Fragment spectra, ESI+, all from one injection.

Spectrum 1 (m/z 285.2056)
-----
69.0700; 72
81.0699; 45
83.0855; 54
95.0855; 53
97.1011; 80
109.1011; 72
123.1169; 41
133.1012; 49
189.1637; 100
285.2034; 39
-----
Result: Likely formula C16H28O4 ([M+H]+, ion C16H29O4+). Confidence 0.85. Observed at 13.8 min.
Peak formulas, by exact mass: 69.0700 = C5H9+; 81.0699 = C6H9+; 83.0855 = C6H11+; 95.0855 = C7H11+; 97.1011 = C7H13+; 109.1011 = C8H13+; 123.1169 = C9H15+; 133.1012 = C10H13+; 189.1637 = C14H21+ (loss of C2H8O4); 285.2034 = precursor

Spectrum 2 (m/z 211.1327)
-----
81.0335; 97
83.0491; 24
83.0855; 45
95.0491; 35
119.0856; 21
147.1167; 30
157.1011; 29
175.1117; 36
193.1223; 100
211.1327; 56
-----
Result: Composition C12H19O3+; not identified further. Confidence 1.00. Observed at 13.9 min.
Peak formulas, by exact mass: 81.0335 = C5H5O+; 83.0491 = C5H7O+; 83.0855 = C6H11+; 95.0491 = C6H7O+; 119.0856 = C9H11+ (loss of C3H8O3); 147.1167 = C11H15+ (loss of CH2O2 + H2O); 157.1011 = C12H13+ (loss of 3 H2O); 175.1117 = C12H15O+ (loss of 2 H2O); 193.1223 = C12H17O2+ (loss of H2O); 211.1327 = precursor

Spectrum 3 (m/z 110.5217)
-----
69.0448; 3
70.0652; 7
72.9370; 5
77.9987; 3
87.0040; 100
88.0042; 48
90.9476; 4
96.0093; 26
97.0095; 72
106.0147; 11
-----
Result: Not annotated. Observed at 14.0 min.

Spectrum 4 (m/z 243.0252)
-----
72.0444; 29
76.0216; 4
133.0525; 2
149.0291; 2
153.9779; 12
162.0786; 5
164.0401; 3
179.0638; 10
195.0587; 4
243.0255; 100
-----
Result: Tentative composition C9H11N2O2S2+. Confidence 0.51. Observed at 14.0 min.
Peak formulas, by exact mass: 72.0444 = C3H6NO+; 76.0216 = C2H6NS+; 153.9779 = C6H4NS2+ (loss of C3H7NO2); 162.0786 = C9H10N2O+•; 164.0401 = C8H8N2S+•; 179.0638 = C9H11N2S+ (loss of O2S); 195.0587 = C9H11N2OS+ (loss of OS); 243.0255 = precursor

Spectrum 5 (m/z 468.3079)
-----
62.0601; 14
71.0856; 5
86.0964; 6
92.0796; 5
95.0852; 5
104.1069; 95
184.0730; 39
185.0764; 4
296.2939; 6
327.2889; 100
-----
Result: Composition C22H47NO7P+; not identified further. Likely class: Glycerophospholipids. Confidence 1.00. Observed at 13.8 min.
Peak formulas, by exact mass: 62.0601 = C2H8NO+; 71.0856 = C5H11+; 86.0964 = C5H12N+; 95.0852 = C7H11+; 104.1069 = C5H14NO+; 184.0730 = C5H15NO4P+; 296.2939 = C19H38NO+; 327.2889 = C20H39O3+

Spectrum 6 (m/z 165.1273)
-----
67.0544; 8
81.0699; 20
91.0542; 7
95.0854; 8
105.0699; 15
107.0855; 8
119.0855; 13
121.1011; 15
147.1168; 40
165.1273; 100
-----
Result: Composition C11H17O+; not identified further. Confidence 1.00. Observed at 13.9 min.
Peak formulas, by exact mass: 67.0544 = C5H7+ (loss of C6H10O); 81.0699 = C6H9+ (loss of C5H8O); 91.0542 = C7H7+ (loss of C4H10O); 95.0854 = C7H11+ (loss of C4H6O); 105.0699 = C8H9+ (loss of C3H8O); 107.0855 = C8H11+ (loss of C3H6O); 119.0855 = C9H11+ (loss of C2H6O); 121.1011 = C9H13+ (loss of C2H4O); 147.1168 = C11H15+ (loss of H2O); 165.1273 = precursor

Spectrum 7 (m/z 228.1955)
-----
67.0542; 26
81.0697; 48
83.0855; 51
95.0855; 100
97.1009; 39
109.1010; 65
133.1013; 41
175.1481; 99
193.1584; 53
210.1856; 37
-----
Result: Composition C13H26NO2+; not identified further. Confidence 1.00. Observed at 13.9 min.
Peak formulas, by exact mass: 67.0542 = C5H7+; 81.0697 = C6H9+; 83.0855 = C6H11+; 95.0855 = C7H11+; 97.1009 = C7H13+; 109.1010 = C8H13+; 133.1013 = C10H13+ (loss of C3H13NO2); 175.1481 = C13H19+ (loss of 2 H2O + NH3); 193.1584 = C13H21O+ (loss of H2O + NH3); 210.1856 = C13H24NO+ (loss of H2O)

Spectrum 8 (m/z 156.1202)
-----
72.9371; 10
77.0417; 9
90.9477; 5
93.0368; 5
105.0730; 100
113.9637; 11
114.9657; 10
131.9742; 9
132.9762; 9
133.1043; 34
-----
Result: Unknown. Observed at 14.0 min.

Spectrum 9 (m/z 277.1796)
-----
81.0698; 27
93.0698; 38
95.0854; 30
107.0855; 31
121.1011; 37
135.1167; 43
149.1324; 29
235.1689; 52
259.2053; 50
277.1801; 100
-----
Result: Composition C17H25O3+; not identified further. Confidence 0.97. Observed at 13.9 min.
Peak formulas, by exact mass: 81.0698 = C6H9+; 93.0698 = C7H9+; 95.0854 = C7H11+; 107.0855 = C8H11+; 121.1011 = C9H13+; 135.1167 = C10H15+; 149.1324 = C11H17+; 235.1689 = C15H23O2+ (loss of C2H2O); 277.1801 = precursor

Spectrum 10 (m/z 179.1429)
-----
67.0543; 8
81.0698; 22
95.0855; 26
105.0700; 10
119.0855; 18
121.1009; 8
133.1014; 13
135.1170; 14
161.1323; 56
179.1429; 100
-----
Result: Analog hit: FA 14:1 | [M+H-H2O]+ | delta -30.0470 | -C2H6. 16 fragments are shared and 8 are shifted. That gives C12H19O+. The link is tentative. Observed at 13.9 min.
Peak formulas, by exact mass: 67.0543 = C5H7+; 81.0698 = C6H9+ (loss of C6H10O); 95.0855 = C7H11+ (loss of C5H8O); 105.0700 = C8H9+ (loss of C4H10O); 119.0855 = C9H11+ (loss of C3H8O); 121.1009 = C9H13+ (loss of C3H6O); 133.1014 = C10H13+ (loss of C2H6O); 135.1170 = C10H15+ (loss of C2H4O); 161.1323 = C12H17+ (loss of H2O); 179.1429 = precursor

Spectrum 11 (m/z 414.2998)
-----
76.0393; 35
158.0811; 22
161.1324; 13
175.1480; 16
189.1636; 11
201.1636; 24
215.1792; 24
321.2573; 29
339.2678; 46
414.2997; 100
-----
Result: Composition C26H40NO3+; not identified further. Confidence 1.00. Observed at 13.8 min.
Peak formulas, by exact mass: 76.0393 = C2H6NO2+; 158.0811 = C7H12NO3+; 161.1324 = C12H17+; 175.1480 = C13H19+; 189.1636 = C14H21+; 201.1636 = C15H21+; 215.1792 = C16H23+; 321.2573 = C24H33+ (loss of C2H7NO3); 339.2678 = C24H35O+ (loss of C2H5NO2); 414.2997 = precursor

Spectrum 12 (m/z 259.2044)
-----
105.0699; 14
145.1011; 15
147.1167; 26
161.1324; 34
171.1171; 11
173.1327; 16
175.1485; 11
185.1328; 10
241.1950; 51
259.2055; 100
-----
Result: Composition C18H27O+; not identified further. Confidence 1.00. Observed at 13.9 min.
Peak formulas, by exact mass: 105.0699 = C8H9+; 145.1011 = C11H13+; 147.1167 = C11H15+; 161.1324 = C12H17+ (loss of C6H10O); 171.1171 = C13H15+ (loss of C5H12O); 173.1327 = C13H17+ (loss of C5H10O); 175.1485 = C13H19+ (loss of C5H8O); 185.1328 = C14H17+ (loss of C4H10O); 241.1950 = C18H25+ (loss of H2O); 259.2055 = precursor

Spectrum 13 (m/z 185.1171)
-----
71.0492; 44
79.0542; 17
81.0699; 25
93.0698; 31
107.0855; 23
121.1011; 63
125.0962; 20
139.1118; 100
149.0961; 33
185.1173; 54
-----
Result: Composition C10H17O3+; not identified further. Confidence 1.00. Observed at 13.9 min.
Peak formulas, by exact mass: 71.0492 = C4H7O+; 79.0542 = C6H7+; 81.0699 = C6H9+; 93.0698 = C7H9+ (loss of C3H8O3); 107.0855 = C8H11+ (loss of C2H6O3); 121.1011 = C9H13+ (loss of CH2O2 + H2O); 125.0962 = C8H13O+ (loss of C2H4O2); 139.1118 = C9H15O+ (loss of CH2O2); 149.0961 = C10H13O+ (loss of 2 H2O); 185.1173 = precursor

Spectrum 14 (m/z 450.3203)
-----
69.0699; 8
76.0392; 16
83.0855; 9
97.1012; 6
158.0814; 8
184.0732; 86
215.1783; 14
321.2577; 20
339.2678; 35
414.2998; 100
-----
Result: C26H43NO5, [M+H]+: glycodeoxycholic acid or an isomer (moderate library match). C1CC2C3CCC4CC(O)CCC4(C)C3CC(O)C2(C)C1C(C)CCC(=O)NCC(=O)O. Observed at 13.9 min.
Peak formulas, by exact mass: 76.0392 = C2H6NO2+; 158.0814 = C7H12NO3+; 321.2577 = C24H33+; 339.2678 = C24H35O+; 414.2998 = C26H40NO3+ (loss of 2 H2O)

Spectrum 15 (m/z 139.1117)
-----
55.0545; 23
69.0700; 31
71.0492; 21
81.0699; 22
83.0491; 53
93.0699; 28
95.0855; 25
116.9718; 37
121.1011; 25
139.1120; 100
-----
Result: Composition C9H15O+; not identified further. Confidence 1.00. May be an in-source fragment of scan 13. Observed at 13.9 min.
Peak formulas, by exact mass: 55.0545 = C4H7+ (loss of C5H8O); 69.0700 = C5H9+ (loss of C4H6O); 71.0492 = C4H7O+ (loss of C5H8); 81.0699 = C6H9+ (loss of C3H6O); 83.0491 = C5H7O+ (loss of C4H8); 93.0699 = C7H9+ (loss of C2H6O); 95.0855 = C7H11+ (loss of C2H4O); 121.1011 = C9H13+ (loss of H2O); 139.1120 = precursor

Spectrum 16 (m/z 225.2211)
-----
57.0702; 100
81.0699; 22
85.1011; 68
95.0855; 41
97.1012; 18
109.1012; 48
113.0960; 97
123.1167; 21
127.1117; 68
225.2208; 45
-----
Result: Composition C15H29O+; not identified further. Confidence 0.99. Observed at 13.9 min.
Peak formulas, by exact mass: 57.0702 = C4H9+; 81.0699 = C6H9+; 85.1011 = C6H13+; 95.0855 = C7H11+; 97.1012 = C7H13+; 109.1012 = C8H13+; 113.0960 = C7H13O+; 123.1167 = C9H15+; 127.1117 = C8H15O+ (loss of C7H14); 225.2208 = precursor

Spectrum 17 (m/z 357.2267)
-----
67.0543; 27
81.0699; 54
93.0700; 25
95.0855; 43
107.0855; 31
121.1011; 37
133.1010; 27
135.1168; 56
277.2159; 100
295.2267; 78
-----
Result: Tentative composition C19H33O6+. Confidence 0.79. Observed at 13.8 min.
Peak formulas, by exact mass: 67.0543 = C5H7+; 81.0699 = C6H9+; 93.0700 = C7H9+; 95.0855 = C7H11+; 107.0855 = C8H11+; 121.1011 = C9H13+; 133.1010 = C10H13+; 135.1168 = C10H15+; 277.2159 = C18H29O2+ (loss of CH4O4); 295.2267 = C18H31O3+ (loss of CH2O3)

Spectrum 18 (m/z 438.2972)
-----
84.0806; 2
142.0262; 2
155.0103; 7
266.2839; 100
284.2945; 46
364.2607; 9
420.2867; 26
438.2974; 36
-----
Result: [M+H]+ of LPE O-16:1, C21H44NO6P; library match, given at the level the spectrum supports. Double-bond position and branching are not determined. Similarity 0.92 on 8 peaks. Observed at 14.0 min.
Peak formulas, by exact mass: 84.0806 = C5H10N+; 142.0262 = C2H9NO4P+; 155.0103 = C3H8O5P+; 266.2839 = C18H36N+; 284.2945 = C18H38NO+; 364.2607 = C18H39NO4P+ (loss of C3H6O2); 420.2867 = C21H43NO5P+ (loss of H2O); 438.2974 = precursor

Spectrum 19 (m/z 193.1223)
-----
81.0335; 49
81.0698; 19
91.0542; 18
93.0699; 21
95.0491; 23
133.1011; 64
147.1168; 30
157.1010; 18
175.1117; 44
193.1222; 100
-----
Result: Composition C12H17O2+; not identified further. Confidence 1.00. Observed at 13.9 min.
Peak formulas, by exact mass: 81.0335 = C5H5O+; 81.0698 = C6H9+; 91.0542 = C7H7+; 93.0699 = C7H9+; 95.0491 = C6H7O+ (loss of C6H10O); 133.1011 = C10H13+ (loss of C2H4O2); 147.1168 = C11H15+ (loss of CH2O2); 157.1010 = C12H13+ (loss of 2 H2O); 175.1117 = C12H15O+ (loss of H2O); 193.1222 = precursor

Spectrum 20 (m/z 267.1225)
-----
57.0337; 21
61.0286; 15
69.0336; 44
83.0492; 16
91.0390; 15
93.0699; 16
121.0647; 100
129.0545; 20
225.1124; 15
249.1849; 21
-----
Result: Composition C14H19O5+; not identified further. Confidence 1.00. Observed at 13.9 min.
Peak formulas, by exact mass: 57.0337 = C3H5O+; 61.0286 = C2H5O2+; 69.0336 = C4H5O+; 83.0492 = C5H7O+; 91.0390 = C3H7O3+; 93.0699 = C7H9+; 121.0647 = C8H9O+; 129.0545 = C6H9O3+; 225.1124 = C12H17O4+ (loss of C2H2O)

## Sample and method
Source: Homo sapiens
Preparation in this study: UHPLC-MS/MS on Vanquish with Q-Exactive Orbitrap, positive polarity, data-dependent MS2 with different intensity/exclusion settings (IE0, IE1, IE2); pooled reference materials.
Sample metadata: material: serum (reference material SRM 909c); method: LC-MS/MS positive, data-dependent MS2 setting IE1
Dataset: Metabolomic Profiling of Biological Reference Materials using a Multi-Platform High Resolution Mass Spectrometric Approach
